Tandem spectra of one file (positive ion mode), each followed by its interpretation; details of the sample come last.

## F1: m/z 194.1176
(194.118,100) = C11H16NO2+ precursor
(135.044,60) = C8H7O2+
(58.066,20) = C3H8N+
(109.959,15)
(113.964,9)
(131.974,7)
(136.049,5)
(149.963,5)
(107.050,4) = C7H7O+
(172.955,4)
(121.102,3) = C9H13+
(172.979,2)
(153.950,2)
(108.962,2)
(125.965,2)
(188.926,2)
(93.070,2)
(183.087,2)
(81.070,2)
(79.055,1)
(107.086,1)
(135.081,1)
Call: The ion is C11H16NO2+. Eluted at 2.5 min.
Structure candidates for C11H16NO2 [M]+, most likely first: (4-carboxyphenyl)methyl-trimethylazanium, C[N+](C)(C)Cc1ccc(C(=O)O)cc1 22%; (3-carboxyphenyl)methyl-trimethylazanium, C[N+](C)(C)Cc1cccc(C(=O)O)c1 6%; something else 72%

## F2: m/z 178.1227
(178.123,100) = C11H16NO+ precursor
(119.049,46) = C8H7O+
(58.066,24) = C3H8N+
(91.054,18) = C7H7+
(155.977,9)
(88.022,7)
(162.057,6)
(133.102,6) = C10H13+
(120.054,5)
(172.955,5)
(161.098,5)
(119.087,5)
(95.050,3) = C6H7O+
(105.071,3) = C8H9+
(67.055,3) = C5H7+
(120.046,2)
(131.975,2)
(143.087,2)
(117.071,1)
(59.074,1)
(135.082,1)
(95.086,1)
Call: The ion is C11H16NO+. Eluted at 2.5 min.
Structure candidates for C11H16NO [M]+, most likely first: (3-formylphenyl)methyl-trimethylazanium, C[N+](C)(C)Cc1cccc(C=O)c1 34%; (2-formylphenyl)methyl-trimethylazanium, C[N+](C)(C)Cc1ccccc1C=O 27%; trimethyl(phenacyl)azanium, C[N+](C)(C)CC(=O)c1ccccc1 16%; (4-formylphenyl)methyl-trimethylazanium, C[N+](C)(C)Cc1ccc(C=O)cc1 4%; something else 19%

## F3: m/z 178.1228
(178.123,100) = C11H16NO+ precursor
(119.049,57) = C8H7O+
(58.066,21) = C3H8N+
(91.054,18) = C7H7+
(155.975,9)
(148.076,9) = C9H10NO+
(120.053,7)
(88.022,6)
(172.955,5)
(133.103,4)
(121.066,4) = C8H9O+
(135.069,2)
(152.073,2)
(150.093,2)
(162.056,2)
(131.975,1)
(120.046,1)
(132.960,1)
(161.097,1)
(154.944,1)
(120.082,1)
(105.071,1)
Call: The ion is C11H16NO+. Eluted at 2.7 min.
Structure candidates for C11H16NO [M]+, most likely first: (3-formylphenyl)methyl-trimethylazanium, C[N+](C)(C)Cc1cccc(C=O)c1 34%; (2-formylphenyl)methyl-trimethylazanium, C[N+](C)(C)Cc1ccccc1C=O 27%; trimethyl(phenacyl)azanium, C[N+](C)(C)CC(=O)c1ccccc1 16%; (4-formylphenyl)methyl-trimethylazanium, C[N+](C)(C)Cc1ccc(C=O)cc1 4%; something else 19%

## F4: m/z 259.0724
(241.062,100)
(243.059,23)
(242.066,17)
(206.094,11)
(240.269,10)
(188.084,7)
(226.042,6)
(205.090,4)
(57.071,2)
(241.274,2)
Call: Not annotated. Eluted at 2.9 min.

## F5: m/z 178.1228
(178.123,100) = C11H16NO+ precursor
(119.049,50) = C8H7O+
(58.066,23) = C3H8N+
(91.054,16) = C7H7+
(155.975,9)
(88.022,7)
(120.054,5)
(172.955,4)
(59.074,2)
(121.066,2)
(105.071,2)
(131.976,2)
(93.070,1)
(102.949,1)
(56.966,1)
(119.087,1)
(67.055,1)
(132.960,1)
(141.961,1)
(137.965,1)
(161.134,1)
Call: The ion is C11H16NO+. Eluted at 2.9 min.
Structure candidates for C11H16NO [M]+, most likely first: (3-formylphenyl)methyl-trimethylazanium, C[N+](C)(C)Cc1cccc(C=O)c1 34%; (2-formylphenyl)methyl-trimethylazanium, C[N+](C)(C)Cc1ccccc1C=O 27%; trimethyl(phenacyl)azanium, C[N+](C)(C)CC(=O)c1ccccc1 16%; (4-formylphenyl)methyl-trimethylazanium, C[N+](C)(C)Cc1ccc(C=O)cc1 4%; something else 19%

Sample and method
Source: Mus musculus
Mass spectrometer: Q-Exactive
Preparation in this study: Portal vein blood, C18 reversed-phase LC-MS in positive mode on a Q-Exactive.
Study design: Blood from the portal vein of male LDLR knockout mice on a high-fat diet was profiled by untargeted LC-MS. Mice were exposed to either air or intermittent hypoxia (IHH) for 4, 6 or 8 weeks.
Sample: medium: high-fat diet; treatment: intermittent hypoxia (IHH); material: portal vein blood; latitude and longitude as deposited: 32.84 N, 117.26 W; genotype: LDLR knockout; time: 4 weeks; method: C18 reversed-phase, positive mode, Q-Exactive
Title: Mouse Blood Metabolites
